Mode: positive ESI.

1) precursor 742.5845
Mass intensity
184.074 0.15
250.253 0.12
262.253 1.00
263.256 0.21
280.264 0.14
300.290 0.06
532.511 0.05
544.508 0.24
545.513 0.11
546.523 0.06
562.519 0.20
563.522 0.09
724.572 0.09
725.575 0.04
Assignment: Likely formula C42H79NO9 ([M+H]+, ion C42H80NO9+). Class: Sphingolipids. Elutes at 10.5 min.
Annotated peaks: 724.572 C42H78NO8+ loss of H2O; 562.519 C36H68NO3+ loss of C6H12O6; 546.523 C36H68NO2+ loss of C6H12O7; 544.508 C36H66NO2+ loss of C6H14O7; 532.511 C35H66NO2+; 300.290 C18H38NO2+; 280.264 C18H34NO+; 262.253 C18H32N+; 250.253 C17H32N+; 184.074 C9H12O4+•

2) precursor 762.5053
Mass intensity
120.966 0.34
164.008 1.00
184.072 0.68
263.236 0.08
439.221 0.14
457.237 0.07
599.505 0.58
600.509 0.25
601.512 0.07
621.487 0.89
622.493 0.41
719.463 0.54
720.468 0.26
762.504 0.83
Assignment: Ion formula C41H74NNaO8P+; adduct and structure open. Class: Glycerophospholipids. Elutes at 10.9 min.
Annotated peaks: 762.504 precursor; 719.463 C39H69NaO8P+ loss of C2H5N; 599.505 C39H67O4+ loss of C2H7NNaO4P; 457.237 C23H38O7P+; 439.221 C21H37NaO6P+; 263.236 C18H31O+; 164.008 C2H8NNaO4P+

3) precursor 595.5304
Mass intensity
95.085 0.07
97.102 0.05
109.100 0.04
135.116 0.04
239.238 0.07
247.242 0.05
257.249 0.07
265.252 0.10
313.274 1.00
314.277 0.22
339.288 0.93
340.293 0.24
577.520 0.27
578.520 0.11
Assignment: Tentative composition C37H71O5+. Elutes at 11.0 min.
Annotated peaks: 577.520 C37H69O4+ loss of H2O; 339.288 C21H39O3+; 313.274 C19H37O3+; 265.252 C18H33O+; 247.242 C18H31+; 239.238 C16H31O+; 135.116 C10H15+; 95.085 C7H11+

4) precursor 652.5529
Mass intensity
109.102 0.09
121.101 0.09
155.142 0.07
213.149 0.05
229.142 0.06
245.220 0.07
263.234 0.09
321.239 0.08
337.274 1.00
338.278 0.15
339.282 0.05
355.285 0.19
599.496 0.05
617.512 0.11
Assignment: Tentative composition C39H74NO6+. Elutes at 11.1 min.
Annotated peaks: 617.512 C39H69O5+ loss of H2O + NH3; 355.285 C21H39O4+; 337.274 C21H37O3+; 213.149 C12H21O3+; 121.101 C9H13+; 109.102 C8H13+

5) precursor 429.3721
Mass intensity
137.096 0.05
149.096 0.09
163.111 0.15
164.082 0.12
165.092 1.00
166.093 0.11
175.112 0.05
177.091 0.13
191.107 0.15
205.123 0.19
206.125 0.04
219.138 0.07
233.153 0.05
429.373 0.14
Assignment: Ion formula C29H49O2+; adduct and structure open. Elutes at 13.2 min.
Annotated peaks: 429.373 precursor; 233.153 C15H21O2+ loss of C14H28; 219.138 C14H19O2+; 205.123 C13H17O2+; 191.107 C12H15O2+; 177.091 C11H13O2+; 175.112 C12H15O+; 165.092 C10H13O2+; 163.111 C11H15O+; 149.096 C10H13O+; 137.096 C9H13O+
Ranked candidates for C29H48O2 [M+H]+: 0.26 Cc1c(C)c2c(c(C)c1O)CCC(C)(C=CCC(C)CCCC(C)CCCC(C)C)O2; 0.74 none of these

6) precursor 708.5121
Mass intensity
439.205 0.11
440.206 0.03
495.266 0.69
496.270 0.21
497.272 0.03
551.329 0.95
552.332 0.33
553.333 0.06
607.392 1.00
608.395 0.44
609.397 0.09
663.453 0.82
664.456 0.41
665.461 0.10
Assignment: No confident match or formula. Elutes at 11.8 min.

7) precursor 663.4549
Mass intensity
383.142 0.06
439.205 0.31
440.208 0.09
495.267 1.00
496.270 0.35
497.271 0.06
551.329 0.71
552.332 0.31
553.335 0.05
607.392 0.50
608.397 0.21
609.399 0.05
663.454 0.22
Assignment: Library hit: Tris(2,4-di-tert-butylphenyl)phosphate; C42H63O4P; [M+H]+; CC(C)(C)c1ccc(OP(=O)(Oc2ccc(C(C)(C)C)cc2C(C)(C)C)Oc2ccc(C(C)(C)C)cc2C(C)(C)C)c(C(C)(C)C)c1. Co-elutes with scan 6, which gives this ion as a fragment: possibly formed in the source. Elutes at 11.8 min.
Annotated peaks: 663.454 precursor; 607.392 C38H56O4P+ loss of C4H8; 551.329 C34H48O4P+ loss of C8H16; 495.267 C30H40O4P+ loss of C12H24; 439.205 C26H32O4P+; 383.142 C22H24O4P+

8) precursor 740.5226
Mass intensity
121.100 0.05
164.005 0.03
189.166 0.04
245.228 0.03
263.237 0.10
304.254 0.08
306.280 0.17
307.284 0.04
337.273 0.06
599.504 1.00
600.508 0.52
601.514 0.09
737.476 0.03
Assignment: phosphatidylethanolamine; PE 36:4; C41H74NO8P; [M+H]+. Elutes at 13.0 min.
Annotated peaks: 600.508 C35H71NO4P+ loss of C6H4O4; 599.504 C39H67O4+ loss of C2H8NO4P; 337.273 C21H37O3+; 306.280 C20H36NO+; 263.237 C18H31O+

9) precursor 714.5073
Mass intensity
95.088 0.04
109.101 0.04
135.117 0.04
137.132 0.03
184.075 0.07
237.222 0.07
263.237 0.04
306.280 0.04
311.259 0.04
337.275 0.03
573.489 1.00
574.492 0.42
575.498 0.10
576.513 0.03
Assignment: Ion formula C39H73NO8P+; adduct and structure open. Class: Glycerophospholipids. Elutes at 10.7 min.
Annotated peaks: 573.489 C37H65O4+ loss of C2H8NO4P; 237.222 C16H29O+; 184.075 C12H10NO+; 135.117 C10H15+

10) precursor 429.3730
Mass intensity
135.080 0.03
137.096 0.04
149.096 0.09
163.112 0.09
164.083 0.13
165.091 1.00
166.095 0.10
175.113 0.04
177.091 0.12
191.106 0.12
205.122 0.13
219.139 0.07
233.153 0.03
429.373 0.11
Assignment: Ion formula C29H49O2+; adduct and structure open. Class: Prenol lipids. Possibly formed in the source. Elutes at 10.7 min.
Annotated peaks: 429.373 precursor; 205.122 C13H17O2+; 191.106 C12H15O2+; 177.091 C11H13O2+; 165.091 C10H13O2+; 164.083 C10H12O2+•; 163.112 C11H15O+; 149.096 C10H13O+

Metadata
Source given for the study: food metagenome
Instrument: maXis
Material: food
Extract: ethanol-water
Method: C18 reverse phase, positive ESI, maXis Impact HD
Title: GFOP - Food - Plate1-26;28
